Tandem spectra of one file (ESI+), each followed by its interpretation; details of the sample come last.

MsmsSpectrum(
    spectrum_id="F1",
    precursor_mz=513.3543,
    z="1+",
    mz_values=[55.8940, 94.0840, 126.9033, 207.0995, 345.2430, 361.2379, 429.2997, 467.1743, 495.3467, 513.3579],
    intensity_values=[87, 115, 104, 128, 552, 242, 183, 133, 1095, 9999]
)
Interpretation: Ion formula C30H50NaO5+; adduct and structure open. RT = 5.9 min.
Peak assignments: 513.3579 C30H50NaO5+ precursor; 495.3467 C30H48NaO4+ loss of H2O; 429.2997 C27H41O4+ loss of C3H9NaO; 361.2379 C22H33O4+; 345.2430 C22H33O3+; 207.0995 C10H16NaO3+

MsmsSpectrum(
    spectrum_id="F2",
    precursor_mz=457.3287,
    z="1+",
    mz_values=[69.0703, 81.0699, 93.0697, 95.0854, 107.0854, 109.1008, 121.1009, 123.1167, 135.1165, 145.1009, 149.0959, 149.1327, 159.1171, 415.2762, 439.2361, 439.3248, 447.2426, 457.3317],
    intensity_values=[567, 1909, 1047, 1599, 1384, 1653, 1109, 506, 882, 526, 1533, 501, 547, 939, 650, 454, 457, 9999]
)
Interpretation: Level 3: related to the [M+H]+ ion of a known compound, COC(=O)C1(C)CCC2(C)CCC3(C)C(=C2C1)CC(=O)C1C2(C)CCC(O)C(C)(C)C2CCC13C, with -C2H4 (-28.0313 Da). So [M+H]+ of C29H44O4. Treat the relationship as a lead only. RT = 5.3 min.
Peak assignments: 457.3317 C29H45O4+ precursor; 159.1171 C12H15+; 149.1327 C11H17+; 149.0959 C10H13O+; 145.1009 C11H13+; 135.1165 C10H15+; 123.1167 C9H15+; 121.1009 C9H13+; 109.1008 C8H13+; 107.0854 C8H11+; 95.0854 C7H11+; 93.0697 C7H9+; 81.0699 C6H9+; 69.0703 C5H9+

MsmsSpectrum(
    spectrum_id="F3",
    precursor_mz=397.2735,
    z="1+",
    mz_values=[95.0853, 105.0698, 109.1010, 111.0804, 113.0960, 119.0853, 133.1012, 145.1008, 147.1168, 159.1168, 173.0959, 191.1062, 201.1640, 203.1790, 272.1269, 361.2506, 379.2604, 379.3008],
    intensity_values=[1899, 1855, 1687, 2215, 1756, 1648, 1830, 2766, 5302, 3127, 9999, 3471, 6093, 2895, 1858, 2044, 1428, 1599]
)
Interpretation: Ion formula C26H37O3+; adduct and structure open. RT = 5.1 min.
Peak assignments: 203.1790 C15H23+; 201.1640 C15H21+; 191.1062 C12H15O2+; 173.0959 C12H13O+; 159.1168 C12H15+; 147.1168 C11H15+; 145.1008 C11H13+; 133.1012 C10H13+; 119.0853 C9H11+; 113.0960 C7H13O+; 111.0804 C7H11O+; 109.1010 C8H13+; 105.0698 C8H9+; 95.0853 C7H11+

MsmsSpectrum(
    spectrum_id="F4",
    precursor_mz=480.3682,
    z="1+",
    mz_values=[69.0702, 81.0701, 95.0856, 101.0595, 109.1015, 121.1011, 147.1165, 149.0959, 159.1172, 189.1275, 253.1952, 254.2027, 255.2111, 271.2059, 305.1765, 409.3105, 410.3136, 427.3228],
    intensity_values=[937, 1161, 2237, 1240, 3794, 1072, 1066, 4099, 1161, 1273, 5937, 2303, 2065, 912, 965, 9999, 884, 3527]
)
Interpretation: C28H50NO5+; most likely C28H46O5 as [M+NH4]+. No structure assigned. RT = 5.8 min.
Possible structures for C28H46O5 [M+NH4]+ (probability): 8% CC(C=CC(C)C1CCC2C3C(O)CC4CC(O)CCC4(C)C3CC(O)C12C)C(C)C(=O)O; 4% Hippuristanol, CC1CC2(OC3CC4C5CCC6CC(O)CCC6(C)C5C(O)CC4(C)C3C2(C)O)OC1(C)C; 4% CC(C)C(C=CC(C)C1CCC2C3C(O)CC4CC(O)CCC4(C)C3CC(O)C12C)C(=O)O; 84% something else
Peak assignments: 409.3105 C28H41O2+ loss of H9NO3; 255.2111 C19H27+; 254.2027 C19H26+•; 253.1952 C19H25+; 189.1275 C13H17O+; 159.1172 C12H15+; 149.0959 C10H13O+; 147.1165 C11H15+; 121.1011 C9H13+; 109.1015 C8H13+; 101.0595 C5H9O2+; 95.0856 C7H11+; 81.0701 C6H9+; 69.0702 C5H9+

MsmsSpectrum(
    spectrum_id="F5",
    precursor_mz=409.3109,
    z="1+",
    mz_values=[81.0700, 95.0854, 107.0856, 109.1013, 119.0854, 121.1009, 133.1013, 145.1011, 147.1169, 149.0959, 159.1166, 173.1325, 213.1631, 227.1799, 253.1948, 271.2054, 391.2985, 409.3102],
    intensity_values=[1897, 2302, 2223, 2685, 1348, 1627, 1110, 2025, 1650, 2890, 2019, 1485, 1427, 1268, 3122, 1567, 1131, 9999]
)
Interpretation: Ion formula probably C28H41O2+. Another ion of the same compound would help confirm this. RT = 5.9 min.
Peak assignments: 409.3102 C28H41O2+ precursor; 391.2985 C28H39O+ loss of H2O; 271.2054 C19H27O+; 253.1948 C19H25+; 227.1799 C17H23+; 213.1631 C16H21+; 173.1325 C13H17+; 159.1166 C12H15+; 149.0959 C10H13O+; 147.1169 C11H15+; 145.1011 C11H13+; 133.1013 C10H13+; 121.1009 C9H13+; 119.0854 C9H11+; 109.1013 C8H13+; 107.0856 C8H11+; 95.0854 C7H11+; 81.0700 C6H9+

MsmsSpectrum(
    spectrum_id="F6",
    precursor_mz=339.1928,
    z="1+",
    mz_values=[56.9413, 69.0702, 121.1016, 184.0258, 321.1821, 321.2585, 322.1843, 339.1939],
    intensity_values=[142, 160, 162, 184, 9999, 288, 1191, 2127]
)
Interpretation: C20H28NaO3+; most likely C20H28O3 as [M+Na]+. No structure assigned. RT = 5.8 min.
Possible structures for C20H28O3 [M+Na]+ (probability): 46% CC(C)(O)c1ccc2c(c1)CCC1C(C)(C(=O)O)CCCC21C; 10% CC(C)c1ccc2c(c1)C(O)CC1C(C)(C(=O)O)CCCC21C; 44% something else
Peak assignments: 339.1939 C20H28NaO3+ precursor; 321.1821 C20H26NaO2+ loss of H2O

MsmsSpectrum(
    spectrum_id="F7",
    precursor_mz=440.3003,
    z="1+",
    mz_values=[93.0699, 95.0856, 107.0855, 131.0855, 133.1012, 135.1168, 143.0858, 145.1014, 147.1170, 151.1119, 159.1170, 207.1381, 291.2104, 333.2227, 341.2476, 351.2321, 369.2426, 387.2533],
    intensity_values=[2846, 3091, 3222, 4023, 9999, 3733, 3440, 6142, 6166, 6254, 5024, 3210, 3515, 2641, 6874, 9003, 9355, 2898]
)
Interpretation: Level 3: related to the [M+NH4]+ ion of cholic acid, CC(CCC(=O)O)C1CCC2C3C(O)CC4CC(O)CCC4(C)C3CC(O)C12C, with +O -H2 (+13.9793 Da). That gives C24H38O6 ([M+NH4]+). The link is tentative. RT = 4.6 min.
Peak assignments: 369.2426 C24H33O3+ loss of H9NO3; 351.2321 C24H31O2+ loss of H11NO4; 207.1381 C13H19O2+; 159.1170 C12H15+; 147.1170 C11H15+; 145.1014 C11H13+; 143.0858 C11H11+; 135.1168 C10H15+; 133.1012 C10H13+; 131.0855 C10H11+; 107.0855 C8H11+; 95.0856 C7H11+; 93.0699 C7H9+

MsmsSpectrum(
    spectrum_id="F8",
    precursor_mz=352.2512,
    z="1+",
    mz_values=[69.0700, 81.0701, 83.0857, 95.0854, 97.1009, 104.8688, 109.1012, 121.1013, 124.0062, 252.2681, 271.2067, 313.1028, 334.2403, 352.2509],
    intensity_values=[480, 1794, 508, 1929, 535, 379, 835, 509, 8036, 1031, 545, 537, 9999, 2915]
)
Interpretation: C17H38NO4S+; most likely C17H37NO4S as [M+H]+. No structure assigned. Class: Organic sulfonic acids and derivatives. RT = 5.7 min.
Possible structures for C17H37NO4S [M+H]+ (probability): 30% Capnine, CC(C)CCCCCCCCCCCC(O)C(N)CS(=O)(=O)O; 8% CCCCCCCCCCCCCCC(O)C(N)CS(=O)(=O)O (in silico); 62% something else
Peak assignments: 352.2509 C17H38NO4S+ precursor; 334.2403 C17H36NO3S+ loss of H2O; 252.2681 C17H34N+ loss of H4O4S; 124.0062 C2H6NO3S+; 121.1013 C9H13+; 109.1012 C8H13+; 97.1009 C7H13+; 95.0854 C7H11+; 83.0857 C6H11+; 81.0701 C6H9+; 69.0700 C5H9+

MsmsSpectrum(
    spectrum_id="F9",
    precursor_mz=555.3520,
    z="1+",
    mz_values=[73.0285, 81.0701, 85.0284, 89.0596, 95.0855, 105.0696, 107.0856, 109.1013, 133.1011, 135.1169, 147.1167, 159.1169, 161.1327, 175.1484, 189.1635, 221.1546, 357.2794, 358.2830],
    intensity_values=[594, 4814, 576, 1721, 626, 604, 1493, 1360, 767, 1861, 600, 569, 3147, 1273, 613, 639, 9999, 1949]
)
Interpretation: C30H51O9+; most likely C30H50O9 as [M+H]+. No structure assigned. RT = 4.8 min.
Possible structures for C30H50O9 [M+H]+ (probability): 10% CC(CCC(=O)O)C1CCC2C3CC(OC4OC(CO)C(O)C(O)C4O)C4CC(O)CCC4(C)C3CCC12C; 5% CC(CCC(=O)O)C1CCC2C3CCC4CC(OC5OC(CO)C(O)C(O)C5O)CCC4(C)C3CC(O)C12C; 85% something else
Peak assignments: 357.2794 C24H37O2+; 221.1546 C14H21O2+; 189.1635 C14H21+; 175.1484 C13H19+; 161.1327 C12H17+; 159.1169 C12H15+; 147.1167 C11H15+; 135.1169 C10H15+; 133.1011 C10H13+; 109.1013 C8H13+; 107.0856 C8H11+; 105.0696 C8H9+; 95.0855 C7H11+; 89.0596 C4H9O2+; 85.0284 C4H5O2+; 81.0701 C6H9+; 73.0285 C3H5O2+

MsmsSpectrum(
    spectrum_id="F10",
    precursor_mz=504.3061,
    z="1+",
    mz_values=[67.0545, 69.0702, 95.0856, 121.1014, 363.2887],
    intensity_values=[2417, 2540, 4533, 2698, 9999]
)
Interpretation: Lipid: LPE 20:3 (C25H46NO7P, [M+H]+). Double-bond position and branching are not determined. RT = 6.2 min.
Peak assignments: 363.2887 C23H39O3+; 121.1014 C9H13+; 95.0856 C7H11+; 69.0702 C5H9+; 67.0545 C5H7+

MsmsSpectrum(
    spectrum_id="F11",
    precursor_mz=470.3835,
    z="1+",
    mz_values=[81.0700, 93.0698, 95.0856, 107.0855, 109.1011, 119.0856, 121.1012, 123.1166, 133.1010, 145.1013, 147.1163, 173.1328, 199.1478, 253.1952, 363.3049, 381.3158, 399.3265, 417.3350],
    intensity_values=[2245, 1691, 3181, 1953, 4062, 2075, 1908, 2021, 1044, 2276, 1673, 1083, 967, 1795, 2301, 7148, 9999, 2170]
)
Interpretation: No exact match. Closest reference: trihydroxycholestanoic acid, CC(CCCC(C)C1CCC2C3C(O)CC4CC(O)CCC4(C)C3CC(O)C12C)C(=O)O ([M+NH4]+ 468.3684), shifted by +2.0157 (+H2). So [M+NH4]+ of C27H48O5. The scaffold is a hypothesis. RT = 5.1 min.
Peak assignments: 417.3350 C27H45O3+ loss of 2 H2O + NH3; 399.3265 C27H43O2+ loss of H9NO3; 381.3158 C27H41O+ loss of H11NO4; 253.1952 C19H25+; 199.1478 C15H19+; 173.1328 C13H17+; 147.1163 C11H15+; 145.1013 C11H13+; 133.1010 C10H13+; 123.1166 C9H15+; 121.1012 C9H13+; 119.0856 C9H11+; 109.1011 C8H13+; 107.0855 C8H11+; 95.0856 C7H11+; 93.0698 C7H9+; 81.0700 C6H9+

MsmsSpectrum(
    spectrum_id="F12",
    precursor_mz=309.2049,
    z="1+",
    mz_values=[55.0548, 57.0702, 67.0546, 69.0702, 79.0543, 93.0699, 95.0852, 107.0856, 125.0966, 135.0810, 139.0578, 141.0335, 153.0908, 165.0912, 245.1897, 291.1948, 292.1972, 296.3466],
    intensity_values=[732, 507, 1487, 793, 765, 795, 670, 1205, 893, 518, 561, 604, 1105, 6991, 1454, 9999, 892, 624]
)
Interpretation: Ion formula probably C18H29O4+. RT = 6.2 min.
Peak assignments: 291.1948 C18H27O3+ loss of H2O; 245.1897 C17H25O+ loss of CH2O2 + H2O; 165.0912 C10H13O2+; 153.0908 C9H13O2+; 135.0810 C9H11O+; 125.0966 C8H13O+; 107.0856 C8H11+; 95.0852 C7H11+; 93.0699 C7H9+; 79.0543 C6H7+; 69.0702 C5H9+; 67.0546 C5H7+; 57.0702 C4H9+; 55.0548 C4H7+

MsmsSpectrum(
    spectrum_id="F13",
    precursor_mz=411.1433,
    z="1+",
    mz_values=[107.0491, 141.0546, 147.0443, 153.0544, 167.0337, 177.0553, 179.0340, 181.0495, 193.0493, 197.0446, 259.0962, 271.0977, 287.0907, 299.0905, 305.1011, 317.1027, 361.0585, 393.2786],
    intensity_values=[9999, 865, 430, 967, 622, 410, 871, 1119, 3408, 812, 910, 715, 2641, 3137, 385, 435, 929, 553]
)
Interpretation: C23H23O7+; most likely C23H22O7 as [M+H]+. No structure assigned. RT = 5.0 min.
Possible structures for C23H22O7 [M+H]+ (probability): 15% COc1cc(O)c(Cc2ccccc2O)c(O)c1C(=O)C(O)Cc1ccc(O)cc1 (in silico); 85% something else
Peak assignments: 317.1027 C17H17O6+ loss of C6H6O; 299.0905 C17H15O5+; 287.0907 C16H15O5+; 271.0977 C16H15O4+; 259.0962 C15H15O4+; 197.0446 C9H9O5+; 193.0493 C10H9O4+; 181.0495 C9H9O4+; 179.0340 C9H7O4+; 177.0553 C10H9O3+; 167.0337 C8H7O4+; 153.0544 C8H9O3+; 147.0443 C9H7O2+; 141.0546 C7H9O3+; 107.0491 C7H7O+

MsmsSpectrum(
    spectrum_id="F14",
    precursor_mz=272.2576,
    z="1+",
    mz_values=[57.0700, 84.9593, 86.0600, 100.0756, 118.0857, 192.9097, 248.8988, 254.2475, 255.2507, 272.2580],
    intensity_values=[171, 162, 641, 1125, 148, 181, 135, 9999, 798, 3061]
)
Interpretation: C16H34NO2+; most likely C16H33NO2 as [M+H]+. No structure assigned. RT = 5.1 min.
Possible structures for C16H33NO2 [M+H]+ (probability): 11% CCCCCCCCCCCCN1CCOC(O)C1 (in silico); 89% something else
Peak assignments: 272.2580 C16H34NO2+ precursor; 254.2475 C16H32NO+ loss of H2O; 100.0756 C5H10NO+; 86.0600 C4H8NO+

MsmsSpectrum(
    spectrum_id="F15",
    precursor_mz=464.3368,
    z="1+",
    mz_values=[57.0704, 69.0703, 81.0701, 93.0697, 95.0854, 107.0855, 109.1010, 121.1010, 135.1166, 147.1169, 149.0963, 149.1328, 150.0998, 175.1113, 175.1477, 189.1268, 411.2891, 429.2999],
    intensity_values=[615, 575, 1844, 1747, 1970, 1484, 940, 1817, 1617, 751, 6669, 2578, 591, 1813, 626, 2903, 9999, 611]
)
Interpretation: C27H46NO5+; most likely C27H42O5 as [M+NH4]+. No structure assigned. RT = 5.6 min.
Peak assignments: 429.2999 C27H41O4+ loss of H2O + NH3; 411.2891 C27H39O3+ loss of 2 H2O + NH3; 189.1268 C13H17O+; 175.1477 C13H19+; 175.1113 C12H15O+; 149.1328 C11H17+; 149.0963 C10H13O+; 147.1169 C11H15+; 135.1166 C10H15+; 121.1010 C9H13+; 109.1010 C8H13+; 107.0855 C8H11+; 95.0854 C7H11+; 93.0697 C7H9+; 81.0701 C6H9+; 69.0703 C5H9+; 57.0704 C4H9+

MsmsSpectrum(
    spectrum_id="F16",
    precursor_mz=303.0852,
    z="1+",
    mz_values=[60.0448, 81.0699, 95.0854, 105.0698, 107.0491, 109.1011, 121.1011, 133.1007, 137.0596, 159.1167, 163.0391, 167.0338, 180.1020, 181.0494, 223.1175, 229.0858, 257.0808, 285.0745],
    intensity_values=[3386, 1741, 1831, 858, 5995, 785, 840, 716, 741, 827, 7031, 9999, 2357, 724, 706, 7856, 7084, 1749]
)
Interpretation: Ion formula C16H15O6+; adduct and structure open. RT = 4.3 min.
Peak assignments: 285.0745 C16H13O5+ loss of H2O; 257.0808 C15H13O4+ loss of CH2O2; 229.0858 C14H13O3+ loss of C2H2O3; 181.0494 C9H9O4+; 167.0338 C8H7O4+; 163.0391 C9H7O3+; 137.0596 C8H9O2+; 107.0491 C7H7O+; 105.0698 C8H9+; 81.0699 C6H9+

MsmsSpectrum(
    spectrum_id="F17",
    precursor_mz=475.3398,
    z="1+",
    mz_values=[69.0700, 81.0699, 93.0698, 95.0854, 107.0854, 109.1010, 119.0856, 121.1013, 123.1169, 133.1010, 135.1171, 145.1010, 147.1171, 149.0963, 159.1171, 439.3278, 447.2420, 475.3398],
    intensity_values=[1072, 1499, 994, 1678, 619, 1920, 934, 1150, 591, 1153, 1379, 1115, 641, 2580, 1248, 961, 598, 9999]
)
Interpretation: C27H48NaO5+; most likely C27H48O5 as [M+Na]+. No structure assigned. Another ion of the same compound would help confirm this. RT = 5.1 min.
Peak assignments: 475.3398 C27H48NaO5+ precursor; 159.1171 C12H15+; 149.0963 C10H13O+; 147.1171 C11H15+; 145.1010 C11H13+; 135.1171 C10H15+; 133.1010 C10H13+; 123.1169 C9H15+; 121.1013 C9H13+; 119.0856 C9H11+; 109.1010 C8H13+; 107.0854 C8H11+; 95.0854 C7H11+; 93.0698 C7H9+; 81.0699 C6H9+; 69.0700 C5H9+

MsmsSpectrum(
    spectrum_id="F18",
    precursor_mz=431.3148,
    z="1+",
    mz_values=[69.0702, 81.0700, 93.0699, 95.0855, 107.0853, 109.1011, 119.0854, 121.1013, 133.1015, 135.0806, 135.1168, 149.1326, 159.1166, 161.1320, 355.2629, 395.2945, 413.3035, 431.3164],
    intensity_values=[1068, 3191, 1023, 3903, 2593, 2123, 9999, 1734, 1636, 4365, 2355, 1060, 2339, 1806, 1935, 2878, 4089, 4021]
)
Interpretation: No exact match. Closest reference: ChenoDeoxyCholic acid, CC(CCC(=O)O)C1CCC2C3C(O)CC4CC(O)CCC4(C)C3CCC12C ([M+H-H2O]+ 375.2894), shifted by +56.0262 (+C3H4O). Ion formula C27H43O4+. The scaffold is a hypothesis. RT = 5.5 min.
Peak assignments: 431.3164 C27H43O4+ precursor; 413.3035 C27H41O3+ loss of H2O; 395.2945 C27H39O2+ loss of 2 H2O; 161.1320 C12H17+; 159.1166 C12H15+; 149.1326 C11H17+; 135.1168 C10H15+; 135.0806 C9H11O+; 133.1015 C10H13+; 121.1013 C9H13+; 119.0854 C9H11+; 109.1011 C8H13+; 107.0853 C8H11+; 95.0855 C7H11+; 93.0699 C7H9+; 81.0700 C6H9+; 69.0702 C5H9+

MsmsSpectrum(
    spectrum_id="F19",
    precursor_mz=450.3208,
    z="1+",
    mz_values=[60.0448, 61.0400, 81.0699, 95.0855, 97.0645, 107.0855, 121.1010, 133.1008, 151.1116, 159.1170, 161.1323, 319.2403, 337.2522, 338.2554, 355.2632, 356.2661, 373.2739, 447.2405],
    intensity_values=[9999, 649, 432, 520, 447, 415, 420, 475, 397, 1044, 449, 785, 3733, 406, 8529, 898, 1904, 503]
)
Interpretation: Ion formula probably C26H44NO5+. Class: Steroids and steroid derivatives. RT = 5.3 min.
Peak assignments: 373.2739 C24H37O3+ loss of C2H7NO2; 355.2632 C24H35O2+ loss of C2H9NO3; 337.2522 C24H33O+; 161.1323 C12H17+; 159.1170 C12H15+; 133.1008 C10H13+; 121.1010 C9H13+; 107.0855 C8H11+; 97.0645 C6H9O+; 95.0855 C7H11+; 81.0699 C6H9+

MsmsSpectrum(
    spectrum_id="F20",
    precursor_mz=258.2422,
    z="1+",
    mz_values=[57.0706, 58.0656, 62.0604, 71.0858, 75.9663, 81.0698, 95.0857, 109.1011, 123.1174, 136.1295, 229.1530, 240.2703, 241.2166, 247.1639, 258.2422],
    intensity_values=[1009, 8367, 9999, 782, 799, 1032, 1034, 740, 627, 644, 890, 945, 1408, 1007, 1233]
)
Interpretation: Level 3: NAE 13:0 | C15H31NO2 | [M+H]+. The spectrum gives chain length, not branching or attachment site. RT = 5.9 min.
Peak assignments: 258.2422 C15H32NO2+ precursor; 241.2166 C15H29O2+ loss of NH3; 123.1174 C9H15+; 109.1011 C8H13+; 95.0857 C7H11+; 81.0698 C6H9+; 71.0858 C5H11+; 62.0604 C2H8NO+; 58.0656 C3H8N+; 57.0706 C4H9+

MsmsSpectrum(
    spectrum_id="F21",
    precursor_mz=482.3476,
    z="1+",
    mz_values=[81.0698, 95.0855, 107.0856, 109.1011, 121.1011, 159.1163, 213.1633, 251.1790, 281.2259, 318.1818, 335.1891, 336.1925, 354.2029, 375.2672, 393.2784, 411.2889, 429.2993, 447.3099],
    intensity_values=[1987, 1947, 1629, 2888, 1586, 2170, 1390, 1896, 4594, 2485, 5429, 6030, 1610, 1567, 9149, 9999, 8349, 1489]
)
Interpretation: C27H48NO6+; most likely C27H44O6 as [M+NH4]+. No structure assigned. RT = 4.8 min.
Possible structures for C27H44O6 [M+NH4]+ (probability): 11% CC(CC=CC(CO)C(=O)O)C1CCC2C3C(O)CC4CC(O)CCC4(C)C3CC(O)C12C; 89% something else
Peak assignments: 447.3099 C27H43O5+ loss of H2O + NH3; 429.2993 C27H41O4+ loss of 2 H2O + NH3; 411.2889 C27H39O3+ loss of H9NO3; 393.2784 C27H37O2+ loss of H11NO4; 354.2029 C19H30O6+•; 336.1925 C19H28O5+•; 251.1790 C19H23+; 213.1633 C16H21+; 159.1163 C12H15+; 121.1011 C9H13+; 109.1011 C8H13+; 107.0856 C8H11+; 95.0855 C7H11+; 81.0698 C6H9+

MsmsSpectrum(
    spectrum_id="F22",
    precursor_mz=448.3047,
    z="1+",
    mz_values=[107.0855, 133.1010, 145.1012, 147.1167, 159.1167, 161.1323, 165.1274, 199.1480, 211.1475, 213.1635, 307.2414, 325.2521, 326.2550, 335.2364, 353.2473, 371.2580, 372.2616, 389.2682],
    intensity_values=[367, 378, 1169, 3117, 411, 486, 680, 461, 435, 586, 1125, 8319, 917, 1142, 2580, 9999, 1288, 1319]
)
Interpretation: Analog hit: 6-acetyloxy-7-ethenyl-1,4a,7-trimethyl-3,4,4b,5,6,8,10,10a-octahydro-2H-phenanthrene-1-carboxylic acid | C=CC1(C)CC2=CCC3C(C)(C(=O)O)CCCC3(C)C2CC1OC(C)=O | [M+NH4]+ | delta +70.0419 | +C4H6O. That gives C26H38O5 ([M+NH4]+). Treat the relationship as a lead only. RT = 5.5 min.
Peak assignments: 371.2580 C24H35O3+ loss of C2H7NO2; 353.2473 C24H33O2+ loss of C2H9NO3; 325.2521 C23H33O+; 213.1635 C16H21+; 199.1480 C15H19+; 165.1274 C11H17O+; 161.1323 C12H17+; 159.1167 C12H15+; 147.1167 C11H15+; 145.1012 C11H13+; 133.1010 C10H13+; 107.0855 C8H11+

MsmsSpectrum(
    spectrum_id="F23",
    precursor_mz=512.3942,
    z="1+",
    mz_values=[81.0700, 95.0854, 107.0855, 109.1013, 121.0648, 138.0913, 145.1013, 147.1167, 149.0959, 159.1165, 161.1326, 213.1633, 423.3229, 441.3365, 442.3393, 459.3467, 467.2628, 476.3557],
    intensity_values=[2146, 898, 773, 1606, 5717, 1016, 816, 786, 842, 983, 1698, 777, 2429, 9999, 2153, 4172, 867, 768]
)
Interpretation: C29H54NO6+; most likely C29H50O6 as [M+NH4]+. No structure assigned. RT = 5.2 min.
Peak assignments: 459.3467 C29H47O4+ loss of 2 H2O + NH3; 441.3365 C29H45O3+ loss of H9NO3; 213.1633 C16H21+; 161.1326 C12H17+; 159.1165 C12H15+; 149.0959 C10H13O+; 147.1167 C11H15+; 145.1013 C11H13+; 121.0648 C8H9O+; 109.1013 C8H13+; 107.0855 C8H11+; 95.0854 C7H11+; 81.0700 C6H9+

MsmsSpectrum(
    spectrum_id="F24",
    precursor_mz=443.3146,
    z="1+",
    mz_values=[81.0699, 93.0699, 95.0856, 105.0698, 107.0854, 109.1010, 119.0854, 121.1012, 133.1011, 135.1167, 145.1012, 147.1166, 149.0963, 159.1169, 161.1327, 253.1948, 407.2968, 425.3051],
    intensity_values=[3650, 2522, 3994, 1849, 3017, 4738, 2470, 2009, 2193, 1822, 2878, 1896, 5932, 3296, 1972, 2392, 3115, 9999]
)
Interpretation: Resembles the [M+H]+ spectrum of 9-acetyl-17-hydroxy-10,14-dimethyl-20-oxahexacyclo[11.9.0.0<2,10>.0<4,9>.0<14, 19>.0<19,21>]docosane (CC(=O)C12CCCCC1CC1C3CC4OC45CC(O)CCC5(C)C3CCC12C, m/z 387.2894); the precursor differs by +C3H4O. That gives C28H42O4 ([M+H]+). The link is tentative. RT = 5.2 min.
Peak assignments: 425.3051 C28H41O3+ loss of H2O; 161.1327 C12H17+; 159.1169 C12H15+; 149.0963 C10H13O+; 147.1166 C11H15+; 145.1012 C11H13+; 135.1167 C10H15+; 133.1011 C10H13+; 121.1012 C9H13+; 119.0854 C9H11+; 109.1010 C8H13+; 107.0854 C8H11+; 105.0698 C8H9+; 95.0856 C7H11+; 93.0699 C7H9+; 81.0699 C6H9+

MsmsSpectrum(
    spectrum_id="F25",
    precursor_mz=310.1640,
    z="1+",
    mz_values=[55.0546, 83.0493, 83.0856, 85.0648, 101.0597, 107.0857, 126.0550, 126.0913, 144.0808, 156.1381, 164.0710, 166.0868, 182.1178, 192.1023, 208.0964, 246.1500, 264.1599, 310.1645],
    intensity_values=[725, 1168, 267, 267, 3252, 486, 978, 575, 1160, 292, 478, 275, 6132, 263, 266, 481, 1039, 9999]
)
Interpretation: Formula only (level 4): ion C16H24NO5+; adduct uncertain. RT = 4.2 min.
Peak assignments: 310.1645 C16H24NO5+ precursor; 264.1599 C15H22NO3+ loss of CH2O2; 246.1500 C15H20NO2+ loss of CH2O2 + H2O; 208.0964 C11H14NO3+; 192.1023 C11H14NO2+; 182.1178 C10H16NO2+; 166.0868 C9H12NO2+; 164.0710 C9H10NO2+; 156.1381 C9H18NO+; 144.0808 C10H10N+; 126.0913 C7H12NO+; 126.0550 C6H8NO2+; 107.0857 C8H11+; 101.0597 C5H9O2+; 85.0648 C5H9O+; 83.0856 C6H11+; 83.0493 C5H7O+; 55.0546 C4H7+

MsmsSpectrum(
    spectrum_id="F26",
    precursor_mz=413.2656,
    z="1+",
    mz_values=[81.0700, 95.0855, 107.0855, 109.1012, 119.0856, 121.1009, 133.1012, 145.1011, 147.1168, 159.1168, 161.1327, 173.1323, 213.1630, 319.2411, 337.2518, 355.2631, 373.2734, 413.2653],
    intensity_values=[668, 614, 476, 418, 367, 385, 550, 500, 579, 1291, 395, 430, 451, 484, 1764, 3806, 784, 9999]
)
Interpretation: Ion formula C24H38NaO4+; adduct and structure open. RT = 5.3 min.
Peak assignments: 413.2653 C24H38NaO4+ precursor; 373.2734 C24H37O3+ loss of HNaO; 355.2631 C24H35O2+ loss of H3NaO2; 319.2411 C24H31+ loss of H7NaO4; 213.1630 C16H21+; 173.1323 C13H17+; 161.1327 C12H17+; 159.1168 C12H15+; 147.1168 C11H15+; 145.1011 C11H13+; 133.1012 C10H13+; 121.1009 C9H13+; 119.0856 C9H11+; 109.1012 C8H13+; 107.0855 C8H11+; 95.0855 C7H11+; 81.0700 C6H9+

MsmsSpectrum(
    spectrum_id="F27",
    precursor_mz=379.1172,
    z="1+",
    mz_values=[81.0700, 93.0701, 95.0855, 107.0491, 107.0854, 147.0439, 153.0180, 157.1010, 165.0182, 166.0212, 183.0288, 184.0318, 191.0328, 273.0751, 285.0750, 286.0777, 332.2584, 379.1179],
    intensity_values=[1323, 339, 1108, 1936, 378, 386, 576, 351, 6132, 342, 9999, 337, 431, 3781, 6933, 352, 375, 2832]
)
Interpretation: C22H19O6+; most likely C22H18O6 as [M+H]+. No structure assigned. RT = 4.9 min.
Possible structures for C22H18O6 [M+H]+ (probability): 13% Phelligrin A, O=C1CC(c2ccc(O)cc2)Oc2cc(O)c(Cc3ccccc3O)c(O)c21; 4% O=C1CC(c2ccc(O)cc2)Oc2c(Cc3ccccc3O)c(O)cc(O)c21 (in silico); 83% something else
Peak assignments: 379.1179 C22H19O6+ precursor; 285.0750 C16H13O5+ loss of C6H6O; 273.0751 C15H13O5+; 183.0288 C8H7O5+; 165.0182 C8H5O4+; 153.0180 C7H5O4+; 107.0491 C7H7O+; 95.0855 C7H11+; 81.0700 C6H9+

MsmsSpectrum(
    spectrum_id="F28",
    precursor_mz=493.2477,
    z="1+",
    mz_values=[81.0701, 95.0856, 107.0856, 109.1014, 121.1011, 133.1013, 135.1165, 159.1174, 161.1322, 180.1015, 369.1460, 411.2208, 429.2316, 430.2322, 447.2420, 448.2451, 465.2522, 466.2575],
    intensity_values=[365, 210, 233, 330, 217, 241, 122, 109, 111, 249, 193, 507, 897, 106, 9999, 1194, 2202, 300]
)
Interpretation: Ion C32H33N2O3+; neutral C32H32N2O3, RDBE 18; structure open. RT = 4.4 min.
Peak assignments: 465.2522 C31H33N2O2+ loss of CO; 447.2420 C31H31N2O+ loss of CH2O2; 429.2316 C31H29N2+ loss of CH2O2 + H2O

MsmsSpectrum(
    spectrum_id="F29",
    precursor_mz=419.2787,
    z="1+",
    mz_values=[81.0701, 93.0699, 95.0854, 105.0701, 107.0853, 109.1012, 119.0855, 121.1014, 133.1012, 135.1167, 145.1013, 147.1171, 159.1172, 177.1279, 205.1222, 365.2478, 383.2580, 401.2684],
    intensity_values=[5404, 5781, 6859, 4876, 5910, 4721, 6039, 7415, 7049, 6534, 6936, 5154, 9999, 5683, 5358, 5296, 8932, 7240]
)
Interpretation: Ion formula C25H39O5+; adduct and structure open. Class: Steroids and steroid derivatives. RT = 4.4 min.
Peak assignments: 401.2684 C25H37O4+ loss of H2O; 383.2580 C25H35O3+ loss of 2 H2O; 365.2478 C25H33O2+ loss of 3 H2O; 205.1222 C13H17O2+; 177.1279 C12H17O+; 159.1172 C12H15+; 147.1171 C11H15+; 145.1013 C11H13+; 135.1167 C10H15+; 133.1012 C10H13+; 121.1014 C9H13+; 119.0855 C9H11+; 109.1012 C8H13+; 107.0853 C8H11+; 105.0701 C8H9+; 95.0854 C7H11+; 93.0699 C7H9+; 81.0701 C6H9+

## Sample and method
Organism or sample type: Rattus norvegicus
Instrument: maXis
Preparation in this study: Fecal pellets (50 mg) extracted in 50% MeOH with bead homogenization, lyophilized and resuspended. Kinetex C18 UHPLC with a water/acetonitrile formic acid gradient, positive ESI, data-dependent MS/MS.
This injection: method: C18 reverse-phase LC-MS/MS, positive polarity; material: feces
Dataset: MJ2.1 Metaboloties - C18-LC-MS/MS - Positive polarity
